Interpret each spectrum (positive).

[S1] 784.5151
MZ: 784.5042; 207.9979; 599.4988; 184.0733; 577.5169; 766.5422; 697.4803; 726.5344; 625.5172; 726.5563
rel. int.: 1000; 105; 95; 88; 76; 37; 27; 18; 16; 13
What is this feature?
PS 36:4, C42H74NO10P, [M+H]+; phosphatidylserine by its class-specific fragments. Retention 344 s.
Peak assignments: 577.5169 C37H69O4+; 625.5172 C41H69O4+; 697.4803 C39H70O8P+ (C3H5NO2 lost)

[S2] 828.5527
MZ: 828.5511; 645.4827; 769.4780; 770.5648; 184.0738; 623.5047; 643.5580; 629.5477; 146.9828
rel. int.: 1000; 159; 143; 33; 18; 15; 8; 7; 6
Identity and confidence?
C46H80NNaO8P+; most likely C46H80NO8P as [M+Na]+. No structure assigned. Confidence 0.92. Retention 372 s.
Peak assignments: 769.4780 C43H71NaO8P+ (C3H9N lost); 828.5511 C46H80NNaO8P+ precursor

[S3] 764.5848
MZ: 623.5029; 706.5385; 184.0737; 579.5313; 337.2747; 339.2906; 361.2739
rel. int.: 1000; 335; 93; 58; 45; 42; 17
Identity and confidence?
Not annotated. Retention 369 s.

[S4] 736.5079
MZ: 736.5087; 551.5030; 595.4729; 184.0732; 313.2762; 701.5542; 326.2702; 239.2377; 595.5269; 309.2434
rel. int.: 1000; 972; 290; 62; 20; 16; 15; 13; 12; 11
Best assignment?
Fragments are those of a phosphatidylserine. Mass fits PS 32:0, C38H74NO10P, as [M+H]+. Retention 342 s.
Peak assignments: 551.5030 C35H67O4+; 595.4729 C32H68O7P+; 736.5087 C38H75NO10P+ precursor

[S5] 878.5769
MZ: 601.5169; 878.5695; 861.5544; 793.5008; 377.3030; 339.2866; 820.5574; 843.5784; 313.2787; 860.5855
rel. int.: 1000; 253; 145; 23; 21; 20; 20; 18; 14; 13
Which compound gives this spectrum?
Lipid: PI 36:3 (C45H81O13P, [M+NH4]+). Retention 334 s.
Peak assignments: 601.5169 C39H69O4+; 861.5544 C45H82O13P+ (NH3 lost); 878.5695 C45H85NO13P+ precursor

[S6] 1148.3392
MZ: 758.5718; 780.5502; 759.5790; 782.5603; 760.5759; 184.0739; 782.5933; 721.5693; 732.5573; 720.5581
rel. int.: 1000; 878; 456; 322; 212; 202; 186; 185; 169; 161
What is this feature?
Not annotated. Retention 385 s.

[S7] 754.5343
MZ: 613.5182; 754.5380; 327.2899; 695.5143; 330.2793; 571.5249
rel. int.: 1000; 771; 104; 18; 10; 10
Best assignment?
Lipid: PE 37:4 (C42H76NO8P, [M+H]+). Retention 402 s.
Peak assignments: 327.2899 C20H39O3+; 613.5182 C40H69O4+; 754.5380 C42H77NO8P+ precursor

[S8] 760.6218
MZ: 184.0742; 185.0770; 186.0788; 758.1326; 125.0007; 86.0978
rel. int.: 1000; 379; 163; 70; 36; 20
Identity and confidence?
[M+H]+ of PC O-35:1, C43H86NO7P (rule-based lipid annotation). Retention 387 s.
Peak assignments: 184.0742 C5H15NO4P+

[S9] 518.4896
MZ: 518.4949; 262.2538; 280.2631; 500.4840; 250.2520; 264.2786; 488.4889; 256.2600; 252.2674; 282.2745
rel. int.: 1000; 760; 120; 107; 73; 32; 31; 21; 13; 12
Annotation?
C34H64NO2+; most likely C34H65NO3 as [M+H-H2O]+. No structure assigned. Confidence 0.96. Retention 386 s.
Peak assignments: 250.2520 C17H32N+; 262.2538 C18H32N+; 280.2631 C18H34NO+; 500.4840 C34H62NO+ (H2O lost); 518.4949 C34H64NO2+ precursor

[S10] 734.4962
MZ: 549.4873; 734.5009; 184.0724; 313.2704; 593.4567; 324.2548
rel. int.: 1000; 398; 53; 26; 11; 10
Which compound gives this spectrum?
[M+H]+ of PS 32:1, C38H72NO10P (rule-based lipid annotation). Retention 312 s.
Peak assignments: 549.4873 C35H65O4+; 734.5009 C38H73NO10P+ precursor

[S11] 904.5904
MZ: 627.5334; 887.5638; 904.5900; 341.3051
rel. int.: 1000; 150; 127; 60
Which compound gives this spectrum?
C47H87NO13P+; most likely C47H83O13P as [M+NH4]+. No structure assigned. Class: Glycerophospholipids. Confidence 0.99. Retention 355 s.
Peak assignments: 341.3051 C21H41O3+; 627.5334 C41H71O4+; 887.5638 C47H84O13P+ (NH3 lost); 904.5900 C47H87NO13P+ precursor

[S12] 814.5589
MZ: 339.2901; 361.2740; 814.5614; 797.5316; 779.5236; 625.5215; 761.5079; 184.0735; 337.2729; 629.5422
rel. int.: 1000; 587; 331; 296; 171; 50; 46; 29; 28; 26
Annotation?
C44H81NO10P+; most likely C44H77O10P as [M+NH4]+. No structure assigned. Class: Glycerophospholipids. Confidence 0.99. Retention 313 s.
Peak assignments: 339.2901 C21H39O3+; 361.2740 C23H37O3+; 761.5079 C44H74O8P+ (2 H2O + NH3 lost); 779.5236 C44H76O9P+ (H2O + NH3 lost); 797.5316 C44H78O10P+ (NH3 lost); 814.5614 C44H81NO10P+ precursor

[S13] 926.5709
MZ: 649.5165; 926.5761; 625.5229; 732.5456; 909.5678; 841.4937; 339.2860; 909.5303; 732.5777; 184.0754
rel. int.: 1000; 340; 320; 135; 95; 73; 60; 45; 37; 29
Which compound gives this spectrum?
[M+NH4]+ of PI 40:7, C49H81O13P (rule-based lipid annotation). Retention 319 s.
Peak assignments: 625.5229 C41H69O4+; 841.4937 C44H74O13P+ (C5H11N lost); 926.5761 C49H85NO13P+ precursor

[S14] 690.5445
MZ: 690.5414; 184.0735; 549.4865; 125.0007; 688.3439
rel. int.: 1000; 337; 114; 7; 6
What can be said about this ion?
Lipid PC O-30:1 (C38H76NO7P, [M+H]+); chains and positions are not fixed. Confidence 0.94. Retention 392 s.
Peak assignments: 184.0735 C5H15NO4P+; 549.4865 C35H65O4+; 690.5414 C38H77NO7P+ precursor

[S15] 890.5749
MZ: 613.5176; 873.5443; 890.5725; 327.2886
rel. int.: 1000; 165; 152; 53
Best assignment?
C46H85NO13P+; most likely C46H81O13P as [M+NH4]+. No structure assigned. Confidence 0.99. Retention 334 s.
Peak assignments: 327.2886 C20H39O3+; 613.5176 C40H69O4+; 873.5443 C46H82O13P+ (NH3 lost); 890.5725 C46H85NO13P+ precursor

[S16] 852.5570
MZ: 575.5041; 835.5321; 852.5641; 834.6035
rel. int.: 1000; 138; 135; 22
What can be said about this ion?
C43H83NO13P+; most likely C43H79O13P as [M+NH4]+. No structure assigned. Confidence 0.97. Retention 314 s.
Peak assignments: 575.5041 C37H67O4+; 835.5321 C43H80O13P+ (NH3 lost); 852.5641 C43H83NO13P+ precursor

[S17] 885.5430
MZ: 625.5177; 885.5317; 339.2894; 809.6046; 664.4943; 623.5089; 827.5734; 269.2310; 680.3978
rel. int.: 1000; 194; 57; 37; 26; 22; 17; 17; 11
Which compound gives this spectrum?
C47H82O13P+; most likely C47H81O13P as [M+H]+. No structure assigned. Confidence 0.97. Retention 323 s.
Peak assignments: 339.2894 C21H39O3+

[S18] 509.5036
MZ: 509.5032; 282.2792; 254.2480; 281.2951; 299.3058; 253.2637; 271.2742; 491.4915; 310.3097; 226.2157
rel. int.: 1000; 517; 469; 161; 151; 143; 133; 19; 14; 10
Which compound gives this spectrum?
C32H65N2O2+; most likely C32H64N2O2 as [M+H]+. No structure assigned. Class: Fatty Acyls. Confidence 0.93. Retention 391 s.
Peak assignments: 253.2637 C16H33N2+; 254.2480 C16H32NO+; 271.2742 C16H35N2O+; 281.2951 C18H37N2+; 282.2792 C18H36NO+; 299.3058 C18H39N2O+; 509.5032 C32H65N2O2+ precursor
Ranked candidates for C32H64N2O2 [M+H]+: N-[2-(tetradecanoylamino)ethyl]hexadecanamide, CCCCCCCCCCCCCCCC(=O)NCCNC(=O)CCCCCCCCCCCCC 0.50; other 0.50

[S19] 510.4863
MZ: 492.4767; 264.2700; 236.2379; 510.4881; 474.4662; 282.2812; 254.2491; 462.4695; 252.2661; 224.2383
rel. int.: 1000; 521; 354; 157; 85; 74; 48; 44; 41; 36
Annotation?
Cer 32:1;O2, C32H63NO3, [M+H]+; ceramide by its class-specific fragments. Retention 376 s.
Peak assignments: 236.2379 C16H30N+; 254.2491 C16H32NO+; 264.2700 C18H34N+; 282.2812 C18H36NO+; 462.4695 C31H60NO+ (CH4O2 lost); 474.4662 C32H60NO+ (2 H2O lost); 492.4767 C32H62NO2+ (H2O lost); 510.4881 C32H64NO3+ precursor

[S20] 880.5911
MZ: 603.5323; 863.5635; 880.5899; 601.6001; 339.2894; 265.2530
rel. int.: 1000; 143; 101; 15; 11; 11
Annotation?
Fragments are those of a phosphatidylinositol. Mass fits PI 36:2, C45H83O13P, as [M+NH4]+. Sum composition; the individual chains are not resolved. Retention 347 s.
Peak assignments: 603.5323 C39H71O4+; 863.5635 C45H84O13P+ (NH3 lost); 880.5899 C45H87NO13P+ precursor

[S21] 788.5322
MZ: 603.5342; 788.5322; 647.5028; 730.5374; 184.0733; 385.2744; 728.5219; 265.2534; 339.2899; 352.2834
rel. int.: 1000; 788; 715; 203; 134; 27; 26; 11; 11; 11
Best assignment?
Unassigned. Retention 364 s.

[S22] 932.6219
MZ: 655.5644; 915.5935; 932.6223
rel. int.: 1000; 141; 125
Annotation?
C49H91NO13P+; most likely C49H87O13P as [M+NH4]+. No structure assigned. Confidence 1.00. Retention 375 s.
Peak assignments: 655.5644 C43H75O4+; 915.5935 C49H88O13P+ (NH3 lost); 932.6223 C49H91NO13P+ precursor

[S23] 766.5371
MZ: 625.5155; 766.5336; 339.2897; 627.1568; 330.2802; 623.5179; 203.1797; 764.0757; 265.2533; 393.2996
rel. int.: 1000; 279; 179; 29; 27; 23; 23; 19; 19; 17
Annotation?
Level 3: PE 38:5 | C43H76NO8P | [M+H]+. Retention 394 s.
Peak assignments: 339.2897 C21H39O3+; 766.5336 C43H77NO8P+ precursor

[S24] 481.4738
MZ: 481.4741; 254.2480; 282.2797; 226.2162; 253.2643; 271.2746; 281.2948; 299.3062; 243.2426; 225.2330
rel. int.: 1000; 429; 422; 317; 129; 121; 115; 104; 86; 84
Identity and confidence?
C30H61N2O2+; most likely C30H60N2O2 as [M+H]+. No structure assigned. Confidence 0.98. Retention 350 s.
Peak assignments: 225.2330 C14H29N2+; 226.2162 C14H28NO+; 243.2426 C14H31N2O+; 253.2643 C16H33N2+; 254.2480 C16H32NO+; 271.2746 C16H35N2O+; 281.2948 C18H37N2+; 282.2797 C18H36NO+; 299.3062 C18H39N2O+; 481.4741 C30H61N2O2+ precursor
Ranked candidates for C30H60N2O2 [M+H]+: CCCCCCCCCCCCCCCC(=O)NCCNC(=O)CCCCCCCCCCC (in silico) 0.20; N-[2-(tetradecanoylamino)ethyl]tetradecanamide, CCCCCCCCCCCCCC(=O)NCCNC(=O)CCCCCCCCCCCCC 0.09; other 0.71

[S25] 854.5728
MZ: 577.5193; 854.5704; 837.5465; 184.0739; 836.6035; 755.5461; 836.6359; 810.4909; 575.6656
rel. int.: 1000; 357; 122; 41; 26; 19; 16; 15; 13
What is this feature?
PI 34:1, C43H81O13P, [M+NH4]+; phosphatidylinositol by its class-specific fragments. Retention 344 s.
Peak assignments: 577.5193 C37H69O4+; 837.5465 C43H82O13P+ (NH3 lost); 854.5704 C43H85NO13P+ precursor

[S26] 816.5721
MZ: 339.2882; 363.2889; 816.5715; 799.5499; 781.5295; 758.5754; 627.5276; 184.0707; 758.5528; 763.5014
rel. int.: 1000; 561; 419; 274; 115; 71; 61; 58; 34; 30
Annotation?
C44H83NO10P+; most likely C44H79O10P as [M+NH4]+. No structure assigned. Confidence 0.96. Retention 336 s.
Peak assignments: 339.2882 C21H39O3+; 363.2889 C23H39O3+; 799.5499 C44H80O10P+ (NH3 lost); 816.5715 C44H83NO10P+ precursor

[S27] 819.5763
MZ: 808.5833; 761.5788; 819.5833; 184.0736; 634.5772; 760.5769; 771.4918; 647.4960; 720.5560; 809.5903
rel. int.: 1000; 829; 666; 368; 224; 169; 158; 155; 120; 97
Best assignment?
Not annotated. Retention 390 s.

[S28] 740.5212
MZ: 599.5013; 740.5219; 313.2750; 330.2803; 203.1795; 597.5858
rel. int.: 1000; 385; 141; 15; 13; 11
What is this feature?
Level 3: PE 36:4 | C41H74NO8P | [M+H]+. Retention 388 s.
Peak assignments: 313.2750 C19H37O3+; 599.5013 C39H67O4+; 740.5219 C41H75NO8P+ precursor

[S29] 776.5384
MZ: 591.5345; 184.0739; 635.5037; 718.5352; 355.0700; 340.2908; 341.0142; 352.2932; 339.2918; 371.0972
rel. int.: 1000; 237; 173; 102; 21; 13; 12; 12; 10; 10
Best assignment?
Fragments are those of a phosphatidylserine. Mass fits PS 35:1, C41H78NO10P, as [M+H]+. Retention 369 s.
Peak assignments: 591.5345 C38H71O4+; 635.5037 C35H72O7P+; 718.5352 C39H77NO8P+ (C2H2O2 lost)

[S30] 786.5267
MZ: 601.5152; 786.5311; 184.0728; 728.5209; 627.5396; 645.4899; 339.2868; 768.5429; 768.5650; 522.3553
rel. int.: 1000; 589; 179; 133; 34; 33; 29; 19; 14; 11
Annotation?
PS 36:3, C42H76NO10P, [M+H]+; phosphatidylserine by its class-specific fragments. Retention 336 s.
Peak assignments: 728.5209 C40H75NO8P+ (C2H2O2 lost); 786.5311 C42H77NO10P+ precursor

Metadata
Species: Homo sapiens
Method: positive mode QTOF
Strain: Huh-7
Material: cultured liver cells
Study: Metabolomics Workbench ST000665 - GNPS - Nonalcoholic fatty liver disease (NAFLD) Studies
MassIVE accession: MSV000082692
